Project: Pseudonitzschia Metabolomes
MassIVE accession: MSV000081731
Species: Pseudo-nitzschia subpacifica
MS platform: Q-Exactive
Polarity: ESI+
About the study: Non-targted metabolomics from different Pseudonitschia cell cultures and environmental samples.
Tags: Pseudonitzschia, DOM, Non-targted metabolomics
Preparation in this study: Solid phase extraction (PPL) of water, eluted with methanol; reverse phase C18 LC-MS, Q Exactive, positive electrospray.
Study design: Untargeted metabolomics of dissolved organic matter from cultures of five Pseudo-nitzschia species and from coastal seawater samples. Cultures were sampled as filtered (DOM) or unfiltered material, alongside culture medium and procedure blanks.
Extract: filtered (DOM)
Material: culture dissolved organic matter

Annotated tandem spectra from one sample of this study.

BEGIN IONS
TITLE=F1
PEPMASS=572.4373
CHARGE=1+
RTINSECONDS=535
447.3463 5
341.2162 6 C15H33O8+
283.1752 17 C12H27O7+
215.2009 8 C13H27O2+
177.1124 13 C8H17O4+
139.1484 4 C10H19+
137.1325 4 C10H17+
133.0861 29 C6H13O3+
109.1014 5 C8H13+
97.1013 35 C7H13+
95.0857 7 C7H11+
89.0599 40 C4H9O2+
83.0858 100 C6H11+
81.0701 12 C6H9+
END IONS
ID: Ion C28H62NO10+, likely [M+NH4]+ of C28H58O10; structure open. Likely class: Organooxygen compounds. Estimated probability 0.99.

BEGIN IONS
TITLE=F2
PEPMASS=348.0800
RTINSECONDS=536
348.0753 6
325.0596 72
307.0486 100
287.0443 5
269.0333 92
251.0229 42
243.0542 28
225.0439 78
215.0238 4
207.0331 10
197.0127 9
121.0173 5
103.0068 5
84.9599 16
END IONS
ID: Not annotated.

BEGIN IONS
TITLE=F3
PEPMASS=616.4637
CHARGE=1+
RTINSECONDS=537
447.3462 5
327.2022 13 C14H31O8+
215.2011 8 C13H27O2+
177.1125 13 C8H17O4+
139.1479 4 C10H19+
133.0861 37 C6H13O3+
123.1170 4
109.1015 4 C8H13+
97.1013 30 C7H13+
95.0854 6 C7H11+
89.0599 46 C4H9O2+
87.0443 5 C4H7O2+
83.0858 100 C6H11+
81.0702 13 C6H9+
END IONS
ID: Ion C30H66NO11+, likely [M+NH4]+ of C30H62O11; structure open. Estimated probability 0.90.
Structure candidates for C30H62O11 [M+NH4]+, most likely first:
CCCCCCCCCCC(O)COCCOCCOCCOCCOCCOCCOCCOCCOCCO 9%
CCCCCCCCOCC(C)OCC(C)OCCOCCOCCOCCOCCOCCOCCOCCO (in silico) 9%
something else 82%

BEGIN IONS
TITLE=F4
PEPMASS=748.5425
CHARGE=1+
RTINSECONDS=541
459.2802 3
447.3456 6
215.2008 3
177.1126 15 C8H17O4+
133.0860 45 C6H13O3+
117.0916 4 C6H13O2+
109.1012 3
103.0755 6 C5H11O2+
97.1012 35 C7H13+
95.0857 4
89.0598 55 C4H9O2+
87.0443 12 C4H7O2+
83.0857 100 C6H11+
81.0701 9 C6H9+
END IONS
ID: Ion C36H78NO14+, likely [M+NH4]+ of C36H74O14; structure open. Likely class: Organooxygen compounds. Estimated probability 0.93.

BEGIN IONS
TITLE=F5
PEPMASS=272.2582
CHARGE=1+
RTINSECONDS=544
272.2586 75 C16H34NO2+ precursor
255.1957 25
254.2480 100 C16H32NO+ loss of H2O
228.1961 18 C13H26NO2+ loss of C3H8
210.1856 39 C13H24NO+ loss of C3H10O
193.1591 9
175.1484 15
109.1014 11 C8H13+ loss of C8H21NO2
104.0707 8 C4H10NO2+ loss of C12H24
100.0758 15 C5H10NO+ loss of C11H24O
95.0856 17 C7H11+ loss of C9H23NO2
86.0602 5 C4H8NO+ loss of C12H26O
83.0858 7 C6H11+ loss of C10H23NO2
81.0701 8 C6H9+ loss of C10H25NO2
END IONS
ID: Ion C16H34NO2+, likely [M+H]+ of C16H33NO2; structure open. Estimated probability 0.72.

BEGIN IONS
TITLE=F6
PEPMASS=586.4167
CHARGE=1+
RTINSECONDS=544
447.3479 6
297.1552 13 C12H25O8+
215.2016 7 C13H27O2+
191.0920 6 C8H15O5+
147.0655 7 C6H11O4+
133.0863 6 C6H13O3+
109.1015 5 C8H13+
103.0390 49 C4H7O3+
97.1013 36 C7H13+
95.0857 6 C7H11+
89.0598 11 C4H9O2+
87.0444 6 C4H7O2+
83.0858 100 C6H11+
81.0701 12 C6H9+
END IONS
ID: Ion C28H60NO11+, likely [M+NH4]+ of C28H56O11; structure open. Likely class: Carboxylic acids and derivatives. Estimated probability 0.99.

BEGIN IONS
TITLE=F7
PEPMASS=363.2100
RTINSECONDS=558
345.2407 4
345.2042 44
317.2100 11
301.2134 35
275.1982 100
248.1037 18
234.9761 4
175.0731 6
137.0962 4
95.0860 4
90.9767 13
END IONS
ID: Not annotated.

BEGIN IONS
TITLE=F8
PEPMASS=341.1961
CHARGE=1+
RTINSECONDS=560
323.1853 18 C18H27O5+ loss of H2O
285.1330 6 C14H21O6+ loss of C4H8
267.1227 100 C14H19O5+ loss of C4H10O
163.1119 26 C11H15O+ loss of C7H14O5
161.0812 4
159.0806 3
149.0599 39 C9H9O2+ loss of C9H20O4
119.0704 8 C5H11O3+
107.0492 41 C7H7O+
101.0598 11 C5H9O2+
83.0493 10 C5H7O+
END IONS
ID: Ion formula C18H29O6+; adduct and structure open. Likely class: Benzene and substituted derivatives. Estimated probability 1.00.

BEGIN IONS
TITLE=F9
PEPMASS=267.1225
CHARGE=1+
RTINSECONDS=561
267.1224 58 C14H19O5+ precursor
249.1856 3
226.0926 5
221.1896 3
219.1749 4
161.0811 4 C7H13O4+ loss of C7H6O
159.0808 7 C11H11O+ loss of C3H8O4
123.1167 3
121.0648 3
109.1014 4 C8H13+ loss of C6H6O5
107.0856 3
107.0492 100 C7H7O+ loss of C7H12O4
101.0599 8 C5H9O2+ loss of C9H10O3
83.0493 17 C5H7O+ loss of C9H12O4
END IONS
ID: Ion formula C14H19O5+; adduct and structure open. Estimated probability 0.99.

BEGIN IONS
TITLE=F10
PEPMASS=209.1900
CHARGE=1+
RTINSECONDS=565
209.1903 100 C14H25O+ precursor
191.1796 8 C14H23+ loss of H2O
167.1431 9 C11H19O+ loss of C3H6
153.1276 68 C10H17O+ loss of C4H8
135.1169 30 C10H15+ loss of C4H10O
125.0962 32 C8H13O+ loss of C6H12
121.1013 9 C9H13+ loss of C5H12O
111.0805 8 C7H11O+ loss of C7H14
109.1013 15 C8H13+ loss of C6H12O
107.0856 16 C8H11+ loss of C6H14O
95.0856 30 C7H11+ loss of C7H14O
93.0700 6 C7H9+ loss of C7H16O
85.1013 10 C6H13+ loss of C8H12O
83.0857 15 C6H11+ loss of C8H14O
END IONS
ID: Ion formula C14H25O+; adduct and structure open. Estimated probability 1.00.
Structure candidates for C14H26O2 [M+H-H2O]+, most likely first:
2,4,7,9-Tetramethyl-5-decyne-4,7-diol, CC(C)CC(C)(O)C#CC(C)(O)CC(C)C 30%
something else 70%

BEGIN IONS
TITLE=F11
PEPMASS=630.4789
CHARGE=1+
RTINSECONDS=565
447.3468 13
283.1738 13
273.2413 6
197.1896 6 C13H25O+
177.1123 17 C8H17O4+
133.0861 31 C6H13O3+
117.0544 10 C5H9O3+
103.0390 22 C4H7O3+
97.1012 36 C7H13+
95.0856 10 C7H11+
89.0598 44 C4H9O2+
87.0441 15 C4H7O2+
83.0857 100 C6H11+
81.0702 13 C6H9+
END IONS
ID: Ion C31H68NO11+, likely [M+NH4]+ of C31H64O11; structure open. Estimated probability 0.96.

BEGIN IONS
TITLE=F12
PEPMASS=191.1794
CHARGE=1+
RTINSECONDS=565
191.1798 34 C14H23+ precursor
167.9637 6
149.9534 8
149.1328 12 C11H17+ loss of C3H6
145.1012 7
140.0300 7
135.1170 100 C10H15+ loss of C4H8
121.1013 31 C9H13+ loss of C5H10
119.0855 9 C9H11+ loss of C5H12
107.0856 23 C8H11+ loss of C6H12
105.9631 30
105.0702 8 C8H9+ loss of C6H14
93.0702 8 C7H9+ loss of C7H14
83.0857 16 C6H11+ loss of C8H12
END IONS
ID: Ion formula C14H23+; adduct and structure open. Estimated probability 1.00.

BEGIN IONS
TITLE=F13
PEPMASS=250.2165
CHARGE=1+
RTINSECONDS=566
250.2160 56 C16H28NO+ precursor
226.9233 6
208.2061 100 C14H26N+ loss of C2H2O
203.9400 6
191.1797 29 C14H23+ loss of C2H5NO
166.1230 10 C10H16NO+ loss of C6H12
149.0963 6 C10H13O+ loss of C6H15N
148.1220 5
138.0919 9 C8H12NO+ loss of C8H16
135.1171 44 C10H15+ loss of C6H13NO
121.1013 10 C9H13+ loss of C7H15NO
110.0602 6 C6H8NO+ loss of C10H20
107.0858 19 C8H11+ loss of C8H17NO
93.0700 6 C7H9+ loss of C9H19NO
END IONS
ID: Ion formula C16H28NO+; adduct and structure open. Estimated probability 0.99.

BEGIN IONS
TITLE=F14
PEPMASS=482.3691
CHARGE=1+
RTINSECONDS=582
465.3409 4
447.3455 7
251.1861 3
233.1752 3
215.1647 9 C12H23O3+
175.1330 8 C9H19O3+
157.1226 100 C9H17O2+
117.0911 16 C6H13O2+
115.0755 30 C6H11O2+
101.0962 10 C6H13O+
99.0805 31 C6H11O+
97.0650 7 C6H9O+
87.0443 4
81.0701 9 C6H9+
END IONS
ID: Ion C24H52NO8+, likely [M+NH4]+ of C24H48O8; structure open. Estimated probability 0.99.
Structure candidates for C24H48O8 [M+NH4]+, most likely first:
C=CCOCC(C)OCC(C)OCC(C)OCC(C)OCC(C)OCC(C)OCC(C)O (in silico) 16%
1,5,9,13,17,21,25,29-octaoxacyclodotriacontane, C1COCCCOCCCOCCCOCCCOCCCOCCCOCCCOC1 5%
CCC(C)(C)C(=O)OCCCOCCCOCCCOCCCOCCCOCCCO 5%
something else 74%

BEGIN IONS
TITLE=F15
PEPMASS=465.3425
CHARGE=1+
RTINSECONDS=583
448.3473 8
447.3471 9
402.2057 5
278.7323 5
157.1226 100 C9H17O2+
157.1023 5 C12H13+
136.1209 5
123.0809 5 C8H11O+
117.0916 15 C6H13O2+
115.0756 48 C6H11O2+
101.0963 6 C6H13O+
99.0807 40 C6H11O+
97.0650 16 C6H9O+
81.0701 23 C6H9+
END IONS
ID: Ion C24H49O8+, likely [M+H]+ of C24H48O8; structure open. Estimated probability 0.87.
Structure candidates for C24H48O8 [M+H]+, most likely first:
C=CCOCC(C)OCC(C)OCC(C)OCC(C)OCC(C)OCC(C)OCC(C)O (in silico) 16%
CCC(C)(C)C(=O)OCC(C)OCC(C)OCC(C)OCC(C)OCC(C)OCC(C)O 3%
something else 81%

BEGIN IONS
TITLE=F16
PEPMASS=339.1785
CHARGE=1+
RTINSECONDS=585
339.1786 100 C16H28NaO6+ precursor
281.1359 9 C13H22NaO5+ loss of C3H6O
279.1570 3
227.0532 76 C8H12NaO6+ loss of C8H16
209.0423 10 C8H10NaO5+ loss of C8H18O
169.0110 11 C5H6NaO5+ loss of C11H22O
149.0212 4 C6H6NaO3+ loss of C10H22O3
END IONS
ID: Ion C16H28NaO6+, likely [M+Na]+ of C16H28O6; structure open. Estimated probability 0.93.

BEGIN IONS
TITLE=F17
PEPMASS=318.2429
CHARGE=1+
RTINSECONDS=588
318.2438 16 C20H32NO2+ precursor
300.2320 54 C20H30NO+ loss of H2O
300.2013 7
277.1778 10
270.2799 23
204.1404 8
176.1078 7 C11H14NO+ loss of C9H18O
167.0858 100 C13H11+ loss of C7H21NO2
159.1169 34 C12H15+ loss of C8H17NO2
119.0857 7 C9H11+ loss of C11H21NO2
113.0600 20 C6H9O2+
97.0652 5 C6H9O+
95.0857 8 C7H11+
81.0705 9 C6H9+
END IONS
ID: Ion formula C20H32NO2+; adduct and structure open. Estimated probability 0.99.
Structure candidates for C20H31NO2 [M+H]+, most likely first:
17beta-Hydroxy-4,17-dimethyl-4-azaandrost-5-en-3-one, CN1C(=O)CCC2(C)C1=CCC1C2CCC2(C)C1CCC2(C)O 17%
CN1C(=O)CCC2C3CC=C4CC(O)CCC4(C)C3CCC21C 4%
something else 79%

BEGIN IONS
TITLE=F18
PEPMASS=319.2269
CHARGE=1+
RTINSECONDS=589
319.2254 100 C20H31O3+ precursor
301.2157 73 C20H29O2+ loss of H2O
283.2059 14 C20H27O+ loss of 2 H2O
245.1542 17 C16H21O2+ loss of C4H10O
207.1388 10 C13H19O2+ loss of C7H12O
163.0392 16 C9H7O3+ loss of C11H24
151.0755 16 C9H11O2+ loss of C11H20O
121.1014 28 C9H13+ loss of C11H18O3
117.0547 18 C5H9O3+
109.1012 11 C8H13+
107.0707 21 C4H11O3+
93.0701 26 C7H9+
89.0598 17
81.0702 16 C6H9+
END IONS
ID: Ion formula C20H31O3+; adduct and structure open. Estimated probability 1.00.

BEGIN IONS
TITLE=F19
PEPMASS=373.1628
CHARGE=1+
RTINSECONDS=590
373.1626 100 C19H26NaO6+ precursor
313.1411 25 C17H22NaO4+ loss of C2H4O2
291.1579 2 C15H24NaO4+ loss of C4H2O2
253.1196 2 C15H18NaO2+ loss of C4H8O4
231.1387 2 C15H19O2+ loss of C4H7NaO4
171.1171 23 C13H15+
143.0860 7 C11H11+
129.0702 26 C10H9+
123.0810 1 C8H11O+
121.1017 2 C9H13+
117.0702 5 C9H9+
107.0860 1 C8H11+
105.0702 2 C8H9+
91.0544 5 C7H7+
END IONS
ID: Ion C19H26NaO6+, likely [M+Na]+ of C19H26O6; structure open. Estimated probability 0.93.

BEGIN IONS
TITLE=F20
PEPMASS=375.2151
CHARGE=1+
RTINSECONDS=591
375.2146 100 C20H32NaO5+ precursor
357.2049 2 C20H30NaO4+ loss of H2O
331.2248 24 C19H32NaO3+ loss of CO2
313.2137 25 C19H30NaO2+ loss of CH2O3
273.1827 4 C16H26NaO2+ loss of C4H6O3
END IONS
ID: Ion C20H32NaO5+, likely [M+Na]+ of C20H32O5; structure open. Estimated probability 0.96.
Structure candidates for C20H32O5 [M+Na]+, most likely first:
Neorustmicin D, CCC1OC(=O)C(C)C(O)C(=O)CC(C)=CC(C)C(O)C(C)=CC1C 16%
Narbonolide, CCC1OC(=O)C(C)C(=O)C(C)C(O)C(C)CC(C)C(=O)C=CC1C 8%
Neorustmicin C, CCC1OC(=O)C(C)C(O)C(C)=CC(=O)CC(C)C(O)C(C)=CC1C 7%
something else 69%

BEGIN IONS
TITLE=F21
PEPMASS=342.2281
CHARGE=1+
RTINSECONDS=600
342.2326 9
325.2014 46 C18H29O5+ loss of NH3
311.1852 30 C17H27O5+ loss of CH5N
293.1748 57 C17H25O4+ loss of CH7NO
279.1956 100 C17H27O3+ loss of CH5NO2
275.1644 93 C17H23O3+ loss of CH9NO2
257.1538 21 C17H21O2+ loss of CH11NO3
247.1695 35 C16H23O2+ loss of C2H9NO3
229.1592 53 C16H21O+ loss of C2H11NO4
219.1018 11
201.1641 17 C15H21+ loss of C3H11NO5
191.1068 21
149.0964 37 C10H13O+ loss of C8H19NO4
107.0856 8 C8H11+
END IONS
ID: Ion formula C18H32NO5+; adduct and structure open. Estimated probability 1.00.

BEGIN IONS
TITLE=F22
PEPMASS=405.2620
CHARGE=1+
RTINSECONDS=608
405.2619 100 C22H38NaO5+ precursor
387.2973 1
387.2514 30 C22H36NaO4+ loss of H2O
359.2550 3 C21H36NaO3+ loss of CH2O2
359.1603 8
347.2562 2 C20H36NaO3+ loss of C2H2O2
343.2615 13 C21H36NaO2+ loss of CH2O3
317.2450 42 C19H34NaO2+ loss of C3H4O3
123.0807 2 C8H11O+
121.1008 1
109.1014 1
93.0699 1
83.0850 1
81.0701 1
END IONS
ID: Ion C22H38NaO5+, likely [M+Na]+ of C22H38O5; structure open. Estimated probability 0.95.

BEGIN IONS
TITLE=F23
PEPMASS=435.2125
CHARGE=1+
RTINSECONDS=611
321.1826 3
321.1444 100 C12H27NaO6P+ loss of C6H10O2
234.1943 4
233.1895 3
221.0559 11 C6H15NaO5P+
203.0451 5 C6H13NaO4P+
186.0852 5
185.0812 10 C9H13O4+
146.9820 24 C2H5NaO4P+
139.0758 3
123.0811 7 C8H11O+
121.1020 3
115.0756 24 C6H11O2+
109.1016 5 C8H13+
END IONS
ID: Ion C18H37NaO8P+, likely [M+Na]+ of C18H37O8P; structure open. Estimated probability 0.95.
Structure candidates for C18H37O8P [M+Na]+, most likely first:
bis(2-butoxyethyl) 2-(4-oxobutoxy)ethyl phosphate, CCCCOCCOP(=O)(OCCOCCCC)OCCOCCCC=O 11%
CCCCOCCOP(=O)(OCCOCCCC)OCCOC(=O)CCC (in silico) 8%
CCCCOCCOP(=O)(OCCOCCCC)OCCOC(=O)C(C)C (in silico) 3%
something else 78%

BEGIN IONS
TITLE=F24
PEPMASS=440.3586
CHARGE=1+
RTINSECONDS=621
423.3322 24 C22H47O7+ loss of NH3
358.1517 5
283.1753 12 C12H27O7+ loss of C10H23N
273.2425 4
236.1288 5
229.2166 10 C14H29O2+
177.1125 17 C8H17O4+
141.1635 3
133.0861 51 C6H13O3+
117.0912 3
107.0706 3
89.0599 100 C4H9O2+
85.1014 26 C6H13+
83.0859 3
END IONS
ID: Ion C22H50NO7+, likely [M+NH4]+ of C22H46O7; structure open. Estimated probability 0.99.
Structure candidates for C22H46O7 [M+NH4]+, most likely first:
CCCCCCCCCCOCCOCCOCCOCCOCCOCCO 45%
CC(C)CCCCCCCOCCOCCOCCOCCOCCOCCO 6%
something else 49%

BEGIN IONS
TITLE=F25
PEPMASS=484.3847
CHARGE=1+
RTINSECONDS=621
467.3584 16 C24H51O8+ loss of NH3
447.3492 4
327.2013 7 C14H31O8+ loss of C10H23N
290.1953 5
232.9449 3
229.2173 5 C14H29O2+
177.1129 20 C8H17O4+
133.0860 54 C6H13O3+
123.0811 4 C8H11O+
117.0917 4
107.0850 4
89.0599 100 C4H9O2+
85.1013 26 C6H13+
83.0857 5 C6H11+
END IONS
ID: Ion C24H54NO8+, likely [M+NH4]+ of C24H50O8; structure open. Likely class: Organooxygen compounds. Estimated probability 0.97.
Structure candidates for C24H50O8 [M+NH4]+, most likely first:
CCCCCCCCCCOCCOCCOCCOCCOCCOCCOCCO 49%
CC(C)CCCCCCCOCCOCCOCCOCCOCCOCCOCCO 4%
something else 47%

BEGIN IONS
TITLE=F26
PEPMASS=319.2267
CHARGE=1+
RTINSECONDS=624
319.2257 100 C20H31O3+ precursor
301.2163 5 C20H29O2+ loss of H2O
273.2212 12 C19H29O+ loss of CH2O2
255.2113 12 C19H27+ loss of CH2O2 + H2O
217.1591 4 C15H21O+ loss of C5H10O2
191.1430 5 C13H19O+ loss of C7H12O2
165.1278 5 C11H17O+ loss of C9H14O2
149.0964 4 C10H13O+ loss of C10H18O2
147.1172 5 C11H15+ loss of C9H16O3
123.1168 3 C9H15+ loss of C11H16O3
109.1016 6 C8H13+
107.0854 3 C8H11+
95.0859 4 C7H11+
81.0700 3 C6H9+
END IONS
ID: Ion formula C20H31O3+; adduct and structure open. Estimated probability 1.00.

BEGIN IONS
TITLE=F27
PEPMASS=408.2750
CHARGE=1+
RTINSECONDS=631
408.2768 100 C23H38NO5+ precursor
367.2124 21
296.1493 34 C15H22NO5+ loss of C8H16
278.1387 27 C15H20NO4+ loss of C8H18O
250.1441 96 C14H20NO3+ loss of C9H18O2
232.1342 18 C14H18NO2+ loss of C9H20O3
209.1179 7 C12H17O3+ loss of C11H21NO2
191.1070 29 C12H15O2+
190.1233 12 C12H16NO+
173.0964 6 C12H13O+
149.0964 19 C10H13O+
149.0238 3
121.1013 6 C9H13+
113.0602 6 C6H9O2+
END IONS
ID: Ion formula C23H38NO5+; adduct and structure open. Likely class: Carboxylic acids and derivatives. Estimated probability 0.97.

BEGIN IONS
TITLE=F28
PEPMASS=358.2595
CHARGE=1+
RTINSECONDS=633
330.2644 7 C18H36NO4+ loss of CO
284.1856 17 C15H26NO4+ loss of C4H10O
246.1340 9 C11H20NO5+ loss of C8H16
228.1234 43 C11H18NO4+ loss of C8H18O
218.1393 19 C10H20NO4+ loss of C9H16O
214.1806 8 C12H24NO2+ loss of C7H12O3
172.0608 100 C7H10NO4+ loss of C12H26O
158.1179 46 C8H16NO2+
156.1022 6 C8H14NO2+
154.0501 18 C7H8NO3+
126.0552 8 C6H8NO2+
102.0551 59 C4H8NO2+
100.0394 24 C4H6NO2+
84.0447 18 C4H6NO+
END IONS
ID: Ion C19H36NO5+, likely [M+H]+ of C19H35NO5; structure open. Likely class: Carboxylic acids and derivatives. Estimated probability 0.91.

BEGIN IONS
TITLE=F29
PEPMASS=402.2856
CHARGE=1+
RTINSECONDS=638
283.2633 4 C18H35O2+ loss of C3H5NO4
213.1125 100 C11H17O4+ loss of C10H23NO2
195.1019 18 C11H15O3+
177.0915 6 C11H13O2+
167.1070 59 C10H15O2+
149.0964 22 C10H13O+
131.0856 2
121.1014 10 C9H13+
107.0857 14 C8H11+
END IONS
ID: Tentative composition C21H40NO6+. Estimated probability 0.66.

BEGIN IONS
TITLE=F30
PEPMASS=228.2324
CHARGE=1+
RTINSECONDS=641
228.2327 100 C14H30NO+ precursor
193.1590 6
175.1484 14
147.1169 3
133.1014 5
119.0858 4
109.1014 14 C8H13+ loss of C6H17NO
102.0916 7 C5H12NO+ loss of C9H18
97.1013 6 C7H13+ loss of C7H17NO
95.0857 23 C7H11+ loss of C7H19NO
93.0701 3 C7H9+ loss of C7H21NO
88.0759 11 C4H10NO+ loss of C10H20
83.0858 8 C6H11+ loss of C8H19NO
81.0702 9 C6H9+ loss of C8H21NO
END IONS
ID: Ion C14H30NO+, likely [M+H]+ of C14H29NO; structure open. Estimated probability 0.93.
Structure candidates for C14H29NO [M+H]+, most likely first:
Tetradecanamide, CCCCCCCCCCCCCC(N)=O 17%
NN-Dimethyllauramide, CCCCCCCCCCCC(=O)N(C)C 4%
something else 79%
